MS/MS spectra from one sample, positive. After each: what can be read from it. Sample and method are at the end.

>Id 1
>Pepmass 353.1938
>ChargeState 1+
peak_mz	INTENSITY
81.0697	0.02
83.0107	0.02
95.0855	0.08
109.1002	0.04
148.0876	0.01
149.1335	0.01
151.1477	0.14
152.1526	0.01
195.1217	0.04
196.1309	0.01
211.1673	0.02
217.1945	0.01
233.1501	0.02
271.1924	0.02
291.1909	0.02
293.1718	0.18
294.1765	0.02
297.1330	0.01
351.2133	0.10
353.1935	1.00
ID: Likely formula C17H30O6 ([M+Na]+, ion C17H30NaO6+). (p = 0.99). RT = 4.1 min.
Structure candidates for C17H30O6 [M+Na]+, most likely first: (3,7-diacetyloxy-2,8-dimethylnonan-5-yl) acetate, CC(=O)OC(CC(OC(C)=O)C(C)C)CC(OC(C)=O)C(C)C, p=0.11; 2,2-bis(acetyloxymethyl)nonyl acetate, CCCCCCCC(COC(C)=O)(COC(C)=O)COC(C)=O, p=0.11; not listed, p=0.78
Annotated peaks: m/z 81.0697 C6H9+; m/z 83.0107 C2H4NaO2+; m/z 95.0855 C7H11+; m/z 109.1002 C8H13+; m/z 151.1477 C11H19+; m/z 195.1217 C8H19O5+ loss of C9H11NaO; m/z 233.1501 C13H22NaO2+ loss of C4H8O4; m/z 293.1718 C15H26NaO4+ loss of C2H4O2; m/z 353.1935 C17H30NaO6+ precursor

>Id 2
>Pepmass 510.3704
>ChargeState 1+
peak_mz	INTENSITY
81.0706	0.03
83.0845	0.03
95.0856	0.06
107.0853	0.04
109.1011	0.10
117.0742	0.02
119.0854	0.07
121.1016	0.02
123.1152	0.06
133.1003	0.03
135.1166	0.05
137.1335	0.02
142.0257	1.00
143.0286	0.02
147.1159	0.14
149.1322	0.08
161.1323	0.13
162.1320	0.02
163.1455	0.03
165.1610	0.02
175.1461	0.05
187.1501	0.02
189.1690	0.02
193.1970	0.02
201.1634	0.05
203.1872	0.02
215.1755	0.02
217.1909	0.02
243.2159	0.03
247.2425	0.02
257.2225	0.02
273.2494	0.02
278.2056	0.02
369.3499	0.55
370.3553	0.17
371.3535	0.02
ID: C29H52NO4P, [M+H]+: CC(C)CCCC(C)C1CCC2C3CC=C4CC(OP(=O)(O)OCCN)CCC4(C)C3CCC12C or an isomer (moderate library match). RT = 6.1 min.
Annotated peaks: m/z 81.0706 C6H9+; m/z 83.0845 C6H11+; m/z 95.0856 C7H11+; m/z 107.0853 C8H11+; m/z 109.1011 C8H13+; m/z 119.0854 C9H11+; m/z 121.1016 C9H13+; m/z 133.1003 C10H13+; m/z 135.1166 C10H15+; m/z 142.0257 C2H9NO4P+; m/z 147.1159 C11H15+; m/z 149.1322 C11H17+; m/z 161.1323 C12H17+; m/z 201.1634 C15H21+; m/z 369.3499 C27H45+ loss of C2H8NO4P

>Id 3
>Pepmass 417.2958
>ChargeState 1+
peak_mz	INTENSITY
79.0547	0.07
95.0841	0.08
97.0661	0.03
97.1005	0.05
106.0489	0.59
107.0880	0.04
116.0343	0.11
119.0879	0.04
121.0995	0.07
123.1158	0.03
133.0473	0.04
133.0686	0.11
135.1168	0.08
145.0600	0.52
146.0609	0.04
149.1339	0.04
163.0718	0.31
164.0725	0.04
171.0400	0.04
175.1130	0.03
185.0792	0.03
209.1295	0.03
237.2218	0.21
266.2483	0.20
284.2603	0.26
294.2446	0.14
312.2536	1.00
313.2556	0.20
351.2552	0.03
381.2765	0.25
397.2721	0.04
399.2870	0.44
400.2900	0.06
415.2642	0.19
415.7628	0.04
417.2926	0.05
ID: Likely formula C21H40N2O6 ([M+H]+, ion C21H41N2O6+). Class: Carboxylic acids and derivatives. (p = 0.95). RT = 4.1 min.
Structure candidates for C21H40N2O6 [M+H]+, most likely first: CCCCCCCCCCCCCC(O)CC(=O)NCC(=O)NC(CO)C(=O)O (in silico), p=0.20; CC(C)CCCCCCCCCCC(O)CC(=O)NCC(=O)NC(CO)C(=O)O (in silico), p=0.04; not listed, p=0.76
Annotated peaks: m/z 79.0547 C6H7+; m/z 97.1005 C7H13+; m/z 106.0489 C3H8NO3+; m/z 116.0343 C4H6NO3+; m/z 135.1168 C10H15+; m/z 145.0600 C5H9N2O3+; m/z 163.0718 C5H11N2O4+; m/z 312.2536 C18H34NO3+ loss of C3H7NO3; m/z 417.2926 C21H41N2O6+ precursor

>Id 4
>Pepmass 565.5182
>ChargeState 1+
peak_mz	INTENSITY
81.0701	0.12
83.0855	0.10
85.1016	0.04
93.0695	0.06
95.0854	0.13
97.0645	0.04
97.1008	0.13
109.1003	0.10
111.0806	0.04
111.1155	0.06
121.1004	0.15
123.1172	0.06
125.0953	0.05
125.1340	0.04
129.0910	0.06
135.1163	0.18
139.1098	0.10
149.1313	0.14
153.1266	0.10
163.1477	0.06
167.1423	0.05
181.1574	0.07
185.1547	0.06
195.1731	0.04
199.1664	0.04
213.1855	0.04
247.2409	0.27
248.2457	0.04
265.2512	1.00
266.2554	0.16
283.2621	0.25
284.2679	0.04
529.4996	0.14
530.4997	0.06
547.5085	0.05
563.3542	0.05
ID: Ion formula C36H69O4+; adduct and structure open. Class: Fatty Acyls. (p = 1.00). RT = 6.7 min.
Annotated peaks: m/z 81.0701 C6H9+; m/z 83.0855 C6H11+; m/z 85.1016 C6H13+; m/z 93.0695 C7H9+; m/z 95.0854 C7H11+; m/z 97.0645 C6H9O+; m/z 97.1008 C7H13+; m/z 109.1003 C8H13+; m/z 111.0806 C7H11O+; m/z 111.1155 C8H15+; m/z 121.1004 C9H13+; m/z 123.1172 C9H15+; m/z 125.0953 C8H13O+; m/z 129.0910 C7H13O2+; m/z 135.1163 C10H15+; m/z 149.1313 C11H17+; m/z 153.1266 C10H17O+; m/z 163.1477 C12H19+; m/z 167.1423 C11H19O+; m/z 181.1574 C12H21O+; m/z 195.1731 C13H23O+; m/z 247.2409 C18H31+; m/z 265.2512 C18H33O+; m/z 283.2621 C18H35O2+; m/z 547.5085 C36H67O3+ loss of H2O

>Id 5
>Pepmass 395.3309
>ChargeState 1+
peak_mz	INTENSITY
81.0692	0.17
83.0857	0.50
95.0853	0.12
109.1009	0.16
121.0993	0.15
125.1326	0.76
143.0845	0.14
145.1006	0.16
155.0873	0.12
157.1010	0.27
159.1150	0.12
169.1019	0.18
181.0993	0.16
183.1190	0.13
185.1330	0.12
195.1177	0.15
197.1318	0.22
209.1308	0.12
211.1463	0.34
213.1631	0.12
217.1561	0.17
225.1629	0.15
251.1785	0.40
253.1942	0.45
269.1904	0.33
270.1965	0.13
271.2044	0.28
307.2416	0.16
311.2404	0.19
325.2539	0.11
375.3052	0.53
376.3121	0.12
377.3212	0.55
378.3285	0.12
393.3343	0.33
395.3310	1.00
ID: Ion formula C28H43O+; adduct and structure open. Class: Steroids and steroid derivatives. (p = 0.93). RT = 6.9 min.
Structure candidates for C28H42O [M+H]+, most likely first: CC(C)C(C)C=CC(C)C1CC=C2C3=C(CCC21C)C1(C)CCC(O)CC1=CC3, p=0.35; not listed, p=0.65
Annotated peaks: m/z 81.0692 C6H9+; m/z 83.0857 C6H11+; m/z 95.0853 C7H11+; m/z 109.1009 C8H13+; m/z 125.1326 C9H17+; m/z 143.0845 C11H11+; m/z 145.1006 C11H13+; m/z 157.1010 C12H13+; m/z 197.1318 C15H17+ loss of C13H26O; m/z 213.1631 C16H21+ loss of C12H22O; m/z 225.1629 C17H21+ loss of C11H22O; m/z 251.1785 C19H23+ loss of C9H20O; m/z 253.1942 C19H25+ loss of C9H18O; m/z 271.2044 C19H27O+ loss of C9H16; m/z 307.2416 C23H31+ loss of C5H12O; m/z 376.3121 C28H40+•; m/z 378.3285 C28H42+•; m/z 395.3310 C28H43O+ precursor

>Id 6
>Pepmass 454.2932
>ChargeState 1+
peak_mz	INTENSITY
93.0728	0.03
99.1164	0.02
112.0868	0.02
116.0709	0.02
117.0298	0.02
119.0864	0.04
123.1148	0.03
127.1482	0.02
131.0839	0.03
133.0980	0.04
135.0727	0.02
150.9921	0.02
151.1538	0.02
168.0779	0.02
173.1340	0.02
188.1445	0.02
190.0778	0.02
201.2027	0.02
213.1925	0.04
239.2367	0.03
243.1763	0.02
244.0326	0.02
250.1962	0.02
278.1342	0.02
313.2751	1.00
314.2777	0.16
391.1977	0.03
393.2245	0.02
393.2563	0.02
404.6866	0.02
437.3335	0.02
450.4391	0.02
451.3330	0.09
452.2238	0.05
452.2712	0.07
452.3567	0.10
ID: lysophosphatidylethanolamine; LPE 16:0; C21H44NO7P; [M+H]+. Branching and the place of the chain on the backbone are not determined. RT = 4.2 min

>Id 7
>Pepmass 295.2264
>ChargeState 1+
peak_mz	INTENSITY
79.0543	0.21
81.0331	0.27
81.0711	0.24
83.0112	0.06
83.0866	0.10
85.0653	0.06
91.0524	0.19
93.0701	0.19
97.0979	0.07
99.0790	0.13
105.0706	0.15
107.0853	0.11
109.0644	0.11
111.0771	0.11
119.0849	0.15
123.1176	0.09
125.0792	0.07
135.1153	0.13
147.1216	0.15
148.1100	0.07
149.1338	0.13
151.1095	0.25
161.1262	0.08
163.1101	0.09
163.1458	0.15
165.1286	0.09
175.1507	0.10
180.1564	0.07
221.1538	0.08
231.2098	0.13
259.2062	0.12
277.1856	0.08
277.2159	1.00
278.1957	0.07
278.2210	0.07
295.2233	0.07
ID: Ion formula C18H31O3+; adduct and structure open. (p = 1.00). RT = 4.6 min.
Annotated peaks: m/z 79.0543 C6H7+; m/z 81.0331 C5H5O+; m/z 85.0653 C5H9O+; m/z 93.0701 C7H9+; m/z 105.0706 C8H9+ loss of C10H22O3; m/z 107.0853 C8H11+ loss of C10H20O3; m/z 109.0644 C7H9O+ loss of C11H22O2; m/z 119.0849 C9H11+ loss of C9H20O3; m/z 221.1538 C14H21O2+ loss of C4H10O; m/z 231.2098 C17H27+ loss of CH2O2 + H2O; m/z 277.2159 C18H29O2+ loss of H2O; m/z 295.2233 C18H31O3+ precursor

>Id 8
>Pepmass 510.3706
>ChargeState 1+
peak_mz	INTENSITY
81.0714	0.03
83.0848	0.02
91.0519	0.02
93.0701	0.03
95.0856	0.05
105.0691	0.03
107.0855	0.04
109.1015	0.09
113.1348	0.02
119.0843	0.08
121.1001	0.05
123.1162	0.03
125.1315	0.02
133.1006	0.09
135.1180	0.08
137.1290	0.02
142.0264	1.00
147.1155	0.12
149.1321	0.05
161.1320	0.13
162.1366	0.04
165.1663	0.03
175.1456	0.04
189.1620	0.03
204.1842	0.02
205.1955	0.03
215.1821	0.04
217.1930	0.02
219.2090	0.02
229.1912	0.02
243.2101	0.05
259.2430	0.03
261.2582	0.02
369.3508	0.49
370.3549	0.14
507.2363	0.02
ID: [M+H]+ of C29H52NO4P; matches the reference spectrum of CC(C)CCCC(C)C1CCC2C3CC=C4CC(OP(=O)(O)OCCN)CCC4(C)C3CCC12C. RT = 6.1 min.
Annotated peaks: m/z 83.0848 C6H11+; m/z 93.0701 C7H9+; m/z 95.0856 C7H11+; m/z 105.0691 C8H9+; m/z 107.0855 C8H11+; m/z 109.1015 C8H13+; m/z 119.0843 C9H11+; m/z 121.1001 C9H13+; m/z 123.1162 C9H15+; m/z 133.1006 C10H13+; m/z 142.0264 C2H9NO4P+; m/z 147.1155 C11H15+; m/z 149.1321 C11H17+; m/z 161.1320 C12H17+; m/z 243.2101 C18H27+; m/z 369.3508 C27H45+ (*C1CCC2(C)C(=CCC3C2CCC2(C)C(C(C)CCCC(C)C)CCC32)C1)

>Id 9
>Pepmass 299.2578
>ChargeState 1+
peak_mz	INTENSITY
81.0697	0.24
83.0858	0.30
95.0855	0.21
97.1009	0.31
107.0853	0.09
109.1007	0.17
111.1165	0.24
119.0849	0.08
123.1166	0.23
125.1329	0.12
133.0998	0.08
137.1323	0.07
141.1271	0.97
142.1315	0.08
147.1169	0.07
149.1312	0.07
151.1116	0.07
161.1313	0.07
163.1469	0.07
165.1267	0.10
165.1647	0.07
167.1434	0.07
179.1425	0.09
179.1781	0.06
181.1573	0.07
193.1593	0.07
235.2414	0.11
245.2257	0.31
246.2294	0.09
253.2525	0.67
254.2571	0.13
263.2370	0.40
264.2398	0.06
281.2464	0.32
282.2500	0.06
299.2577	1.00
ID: Ion formula C18H35O3+; adduct and structure open. Class: Fatty Acyls. (p = 1.00). RT = 5.2 min.
Annotated peaks: m/z 81.0697 C6H9+; m/z 83.0858 C6H11+; m/z 95.0855 C7H11+; m/z 97.1009 C7H13+; m/z 107.0853 C8H11+ loss of C10H24O3; m/z 109.1007 C8H13+ loss of C10H22O3; m/z 111.1165 C8H15+ loss of C10H20O3; m/z 119.0849 C9H11+ loss of C9H24O3; m/z 123.1166 C9H15+ loss of C9H20O3; m/z 125.1329 C9H17+ loss of C9H18O3; m/z 137.1323 C10H17+ loss of C8H18O3; m/z 141.1271 C9H17O+ loss of C9H18O2; m/z 147.1169 C11H15+ loss of C7H20O3; m/z 149.1312 C11H17+ loss of C7H18O3; m/z 151.1116 C10H15O+ loss of C8H20O2; m/z 161.1313 C12H17+ loss of C6H18O3; m/z 163.1469 C12H19+ loss of C6H16O3; m/z 167.1434 C11H19O+ loss of C7H16O2; m/z 179.1781 C13H23+ loss of C5H12O3; m/z 181.1573 C12H21O+ loss of C6H14O2; m/z 235.2414 C17H31+ loss of CH2O2 + H2O; m/z 245.2257 C18H29+ loss of 3 H2O; m/z 253.2525 C17H33O+ loss of CH2O2; m/z 263.2370 C18H31O+ loss of 2 H2O; m/z 281.2464 C18H33O2+ loss of H2O; m/z 299.2577 C18H35O3+ precursor

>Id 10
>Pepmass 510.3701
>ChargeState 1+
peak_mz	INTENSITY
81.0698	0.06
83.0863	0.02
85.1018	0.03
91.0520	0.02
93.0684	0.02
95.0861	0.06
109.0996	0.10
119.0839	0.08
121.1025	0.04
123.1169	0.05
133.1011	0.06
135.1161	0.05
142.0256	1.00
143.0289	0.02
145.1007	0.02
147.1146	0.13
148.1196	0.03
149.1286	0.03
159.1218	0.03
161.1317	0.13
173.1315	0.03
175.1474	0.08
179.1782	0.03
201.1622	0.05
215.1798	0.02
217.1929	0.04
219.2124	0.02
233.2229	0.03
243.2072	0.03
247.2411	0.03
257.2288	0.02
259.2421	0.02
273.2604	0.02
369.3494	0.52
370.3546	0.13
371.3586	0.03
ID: C29H52NO4P, [M+H]+, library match (level 2). SMILES CC(C)CCCC(C)C1CCC2C3CC=C4CC(OP(=O)(O)OCCN)CCC4(C)C3CCC12C Isomers are not excluded. RT = 6.2 min.
Annotated peaks: m/z 81.0698 C6H9+; m/z 95.0861 C7H11+; m/z 123.1169 C9H15+; m/z 133.1011 C10H13+; m/z 135.1161 C10H15+; m/z 142.0256 C2H9NO4P+; m/z 145.1007 C11H13+; m/z 161.1317 C12H17+; m/z 173.1315 C13H17+; m/z 175.1474 C13H19+; m/z 179.1782 C13H23+; m/z 247.2411 C18H31+; m/z 259.2421 C19H31+; m/z 369.3494 C27H45+ (*C1CCC2(C)C(=CCC3C2CCC2(C)C(C(C)CCCC(C)C)CCC32)C1)

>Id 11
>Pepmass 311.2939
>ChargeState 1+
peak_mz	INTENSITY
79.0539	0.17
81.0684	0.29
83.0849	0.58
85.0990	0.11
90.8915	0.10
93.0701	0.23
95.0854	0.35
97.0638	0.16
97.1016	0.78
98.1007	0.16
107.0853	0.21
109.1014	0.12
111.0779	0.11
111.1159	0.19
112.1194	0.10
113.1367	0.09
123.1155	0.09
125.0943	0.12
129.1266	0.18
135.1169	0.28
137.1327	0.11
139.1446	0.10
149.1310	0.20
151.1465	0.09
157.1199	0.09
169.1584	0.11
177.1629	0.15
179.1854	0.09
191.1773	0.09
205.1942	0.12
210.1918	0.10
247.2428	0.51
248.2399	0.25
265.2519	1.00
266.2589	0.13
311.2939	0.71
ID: Ion formula C20H39O2+; adduct and structure open. Class: Fatty Acyls. May be an in-source fragment. (p = 1.00). RT = 6.4 min.
Annotated peaks: m/z 79.0539 C6H7+; m/z 83.0849 C6H11+; m/z 93.0701 C7H9+; m/z 95.0854 C7H11+; m/z 97.0638 C6H9O+; m/z 97.1016 C7H13+; m/z 107.0853 C8H11+; m/z 109.1014 C8H13+; m/z 111.1159 C8H15+; m/z 123.1155 C9H15+ loss of C11H24O2; m/z 129.1266 C8H17O+ loss of C12H22O; m/z 135.1169 C10H15+ loss of C10H24O2; m/z 137.1327 C10H17+ loss of C10H22O2; m/z 149.1310 C11H17+ loss of C9H22O2; m/z 169.1584 C11H21O+ loss of C9H18O; m/z 265.2519 C18H33O+ loss of C2H6O; m/z 311.2939 C20H39O2+ precursor

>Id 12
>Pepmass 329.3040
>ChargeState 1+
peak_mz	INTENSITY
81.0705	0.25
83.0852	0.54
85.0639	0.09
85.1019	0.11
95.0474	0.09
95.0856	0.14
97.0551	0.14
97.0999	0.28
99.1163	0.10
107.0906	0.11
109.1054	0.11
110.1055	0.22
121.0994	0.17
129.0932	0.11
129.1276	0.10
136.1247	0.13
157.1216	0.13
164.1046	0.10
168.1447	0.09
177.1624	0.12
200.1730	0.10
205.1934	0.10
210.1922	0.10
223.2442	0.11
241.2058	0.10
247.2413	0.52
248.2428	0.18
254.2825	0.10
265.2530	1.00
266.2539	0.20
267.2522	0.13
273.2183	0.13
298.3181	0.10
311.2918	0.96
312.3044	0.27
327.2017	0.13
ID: Ion formula C20H41O3+; adduct and structure open. Class: Fatty Acyls. (p = 0.98). RT = 6.4 min.
Structure candidates for C20H40O3 [M+H]+, most likely first: methyl 11-methoxyoctadecanoate, CCCCCCCC(CCCCCCCCCC(=O)OC)OC, p=0.05; methyl 10-methoxyoctadecanoate, CCCCCCCCC(CCCCCCCCC(=O)OC)OC, p=0.04; methyl 12-methoxyoctadecanoate, CCCCCCC(CCCCCCCCCCC(=O)OC)OC, p=0.04; ethyl 12-hydroxyoctadecanoate, CCCCCCC(O)CCCCCCCCCCC(=O)OCC, p=0.04; methyl 13-methoxyoctadecanoate, CCCCCC(CCCCCCCCCCCC(=O)OC)OC, p=0.04; not listed, p=0.79
Annotated peaks: m/z 81.0705 C6H9+; m/z 83.0852 C6H11+; m/z 85.0639 C5H9O+; m/z 85.1019 C6H13+; m/z 95.0856 C7H11+; m/z 97.0999 C7H13+; m/z 99.1163 C7H15+; m/z 129.1276 C8H17O+; m/z 157.1216 C9H17O2+ loss of C11H24O; m/z 177.1624 C13H21+ loss of C7H20O3; m/z 247.2413 C18H31+ loss of C2H10O3; m/z 265.2530 C18H33O+ loss of C2H8O2

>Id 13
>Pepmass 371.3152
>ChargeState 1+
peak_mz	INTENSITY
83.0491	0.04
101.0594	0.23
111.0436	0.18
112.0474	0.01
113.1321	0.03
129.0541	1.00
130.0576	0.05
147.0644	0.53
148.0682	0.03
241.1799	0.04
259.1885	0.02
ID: Neutral formula C22H42O4 ([M+H]+); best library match Di(2-ethylhexyl) adipate, SMILES CCCCC(CC)COC(=O)CCCCC(=O)OCC(CC)CCCC. A positional isomer or stereoisomer could give the same spectrum. Compound class: Fatty Acyls. RT = 7.3 min.
Annotated peaks: m/z 101.0594 C5H9O2+; m/z 111.0436 C6H7O2+; m/z 129.0541 C6H9O3+; m/z 147.0644 C6H11O4+; m/z 241.1799 C14H25O3+ (*C(=O)CCCCC(=O)OCC(CC)CCCC); m/z 259.1885 C14H27O4+ (*OC(=O)CCCCC(=O)OCC(CC)CCCC)

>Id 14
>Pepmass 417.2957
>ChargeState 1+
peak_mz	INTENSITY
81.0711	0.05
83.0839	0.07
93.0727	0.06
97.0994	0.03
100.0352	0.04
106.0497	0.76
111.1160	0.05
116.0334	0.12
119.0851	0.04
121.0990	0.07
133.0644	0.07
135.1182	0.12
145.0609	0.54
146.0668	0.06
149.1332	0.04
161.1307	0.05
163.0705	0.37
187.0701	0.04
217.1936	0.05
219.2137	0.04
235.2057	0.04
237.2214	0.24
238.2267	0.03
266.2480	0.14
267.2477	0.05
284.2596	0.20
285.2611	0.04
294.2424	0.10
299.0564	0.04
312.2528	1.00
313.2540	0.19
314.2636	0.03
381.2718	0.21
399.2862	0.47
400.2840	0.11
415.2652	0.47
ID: Likely formula C21H40N2O6 ([M+H]+, ion C21H41N2O6+). Class: Carboxylic acids and derivatives. (p = 0.96). RT = 4.1 min.
Structure candidates for C21H40N2O6 [M+H]+, most likely first: CCCCCCCCCCCCCC(O)CC(=O)NCC(=O)NC(CO)C(=O)O (in silico), p=0.20; CC(C)CCCCCCCCCCC(O)CC(=O)NCC(=O)NC(CO)C(=O)O (in silico), p=0.04; not listed, p=0.76
Annotated peaks: m/z 106.0497 C3H8NO3+; m/z 111.1160 C8H15+; m/z 116.0334 C4H6NO3+; m/z 133.0644 C9H9O+; m/z 145.0609 C5H9N2O3+; m/z 163.0705 C5H11N2O4+; m/z 217.1936 C16H25+; m/z 235.2057 C16H27O+ loss of C5H14N2O5; m/z 237.2214 C16H29O+ loss of C5H12N2O5; m/z 266.2480 C17H32NO+ loss of C4H9NO5; m/z 294.2424 C18H32NO2+ loss of C3H9NO4; m/z 312.2528 C18H34NO3+ loss of C3H7NO3

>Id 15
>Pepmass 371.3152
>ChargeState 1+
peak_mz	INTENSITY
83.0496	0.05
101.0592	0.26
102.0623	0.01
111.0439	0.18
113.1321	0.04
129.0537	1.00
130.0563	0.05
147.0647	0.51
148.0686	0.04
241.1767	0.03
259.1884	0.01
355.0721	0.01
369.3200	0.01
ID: [M+H]+ of Di(2-ethylhexyl) adipate (C22H42O4); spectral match. CCCCC(CC)COC(=O)CCCCC(=O)OCC(CC)CCCC. Belongs to Fatty Acyls. RT = 7.2 min.
Annotated peaks: m/z 101.0592 C5H9O2+; m/z 111.0439 C6H7O2+; m/z 129.0537 C6H9O3+; m/z 147.0647 C6H11O4+

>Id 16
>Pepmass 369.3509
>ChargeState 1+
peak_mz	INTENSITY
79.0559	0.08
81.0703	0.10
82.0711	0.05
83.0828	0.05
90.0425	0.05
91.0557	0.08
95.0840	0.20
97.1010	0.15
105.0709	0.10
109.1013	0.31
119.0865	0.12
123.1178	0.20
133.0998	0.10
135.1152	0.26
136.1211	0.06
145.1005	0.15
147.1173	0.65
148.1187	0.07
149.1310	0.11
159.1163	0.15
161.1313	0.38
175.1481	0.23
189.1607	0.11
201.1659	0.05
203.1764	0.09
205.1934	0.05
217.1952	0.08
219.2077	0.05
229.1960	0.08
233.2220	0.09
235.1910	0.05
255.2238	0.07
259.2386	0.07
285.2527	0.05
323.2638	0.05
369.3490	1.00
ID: Ion formula C27H45+; adduct and structure open. Class: Steroids and steroid derivatives. (p = 0.96). RT = 5.3 min.
Annotated peaks: m/z 81.0703 C6H9+; m/z 97.1010 C7H13+; m/z 109.1013 C8H13+; m/z 145.1005 C11H13+; m/z 147.1173 C11H15+; m/z 159.1163 C12H15+; m/z 161.1313 C12H17+; m/z 175.1481 C13H19+ loss of C14H26; m/z 217.1952 C16H25+ loss of C11H20

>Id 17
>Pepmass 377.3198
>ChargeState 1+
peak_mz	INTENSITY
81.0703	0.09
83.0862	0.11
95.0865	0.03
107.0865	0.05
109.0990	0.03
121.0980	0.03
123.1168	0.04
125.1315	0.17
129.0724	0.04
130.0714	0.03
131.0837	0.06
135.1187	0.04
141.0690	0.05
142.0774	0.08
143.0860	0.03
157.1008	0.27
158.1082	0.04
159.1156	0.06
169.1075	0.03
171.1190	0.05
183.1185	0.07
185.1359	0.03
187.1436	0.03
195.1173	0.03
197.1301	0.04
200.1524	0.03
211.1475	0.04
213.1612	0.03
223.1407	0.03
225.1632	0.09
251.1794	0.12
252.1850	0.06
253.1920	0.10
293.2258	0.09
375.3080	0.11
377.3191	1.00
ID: Ion formula C28H41+; adduct and structure open. Class: Steroids and steroid derivatives. (p = 0.99). RT = 6.9 min.
Annotated peaks: m/z 81.0703 C6H9+; m/z 83.0862 C6H11+; m/z 123.1168 C9H15+; m/z 125.1315 C9H17+; m/z 141.0690 C11H9+; m/z 142.0774 C11H10+•; m/z 143.0860 C11H11+; m/z 157.1008 C12H13+; m/z 158.1082 C12H14+•; m/z 159.1156 C12H15+; m/z 211.1475 C16H19+ loss of C12H22; m/z 225.1632 C17H21+ loss of C11H20; m/z 251.1794 C19H23+ loss of C9H18; m/z 293.2258 C22H29+ loss of C6H12; m/z 377.3191 C28H41+ precursor

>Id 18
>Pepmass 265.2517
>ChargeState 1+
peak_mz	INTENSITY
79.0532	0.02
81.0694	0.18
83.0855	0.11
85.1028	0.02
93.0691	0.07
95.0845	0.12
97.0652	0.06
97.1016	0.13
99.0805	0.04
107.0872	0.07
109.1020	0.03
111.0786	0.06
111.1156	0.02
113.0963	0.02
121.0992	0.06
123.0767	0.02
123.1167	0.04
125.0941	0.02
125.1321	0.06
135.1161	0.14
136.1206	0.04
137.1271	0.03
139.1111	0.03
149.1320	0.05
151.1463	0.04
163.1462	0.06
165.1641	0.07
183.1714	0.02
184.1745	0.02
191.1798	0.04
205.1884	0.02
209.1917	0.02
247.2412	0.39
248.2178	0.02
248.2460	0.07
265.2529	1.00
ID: Ion formula C18H33O+; adduct and structure open. (p = 1.00). RT = 5.1 min.
Annotated peaks: m/z 79.0532 C6H7+ loss of C12H26O; m/z 81.0694 C6H9+ loss of C12H24O; m/z 83.0855 C6H11+ loss of C12H22O; m/z 93.0691 C7H9+ loss of C11H24O; m/z 95.0845 C7H11+ loss of C11H22O; m/z 97.0652 C6H9O+ loss of C12H24; m/z 97.1016 C7H13+ loss of C11H20O; m/z 99.0805 C6H11O+ loss of C12H22; m/z 111.1156 C8H15+ loss of C10H18O; m/z 113.0963 C7H13O+ loss of C11H20; m/z 123.1167 C9H15+ loss of C9H18O; m/z 125.1321 C9H17+ loss of C9H16O; m/z 135.1161 C10H15+ loss of C8H18O; m/z 139.1111 C9H15O+ loss of C9H18; m/z 149.1320 C11H17+ loss of C7H16O; m/z 165.1641 C12H21+ loss of C6H12O; m/z 191.1798 C14H23+ loss of C4H10O; m/z 247.2412 C18H31+ loss of H2O; m/z 265.2529 C18H33O+ precursor

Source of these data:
Organism: Homo sapiens
Instrument: maXis
Study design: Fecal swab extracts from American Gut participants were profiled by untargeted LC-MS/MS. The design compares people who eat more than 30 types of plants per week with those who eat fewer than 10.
Material: feces (swab extract)
Extract: 90% ethanol-water
Dataset: AMG Veg 500 09222016
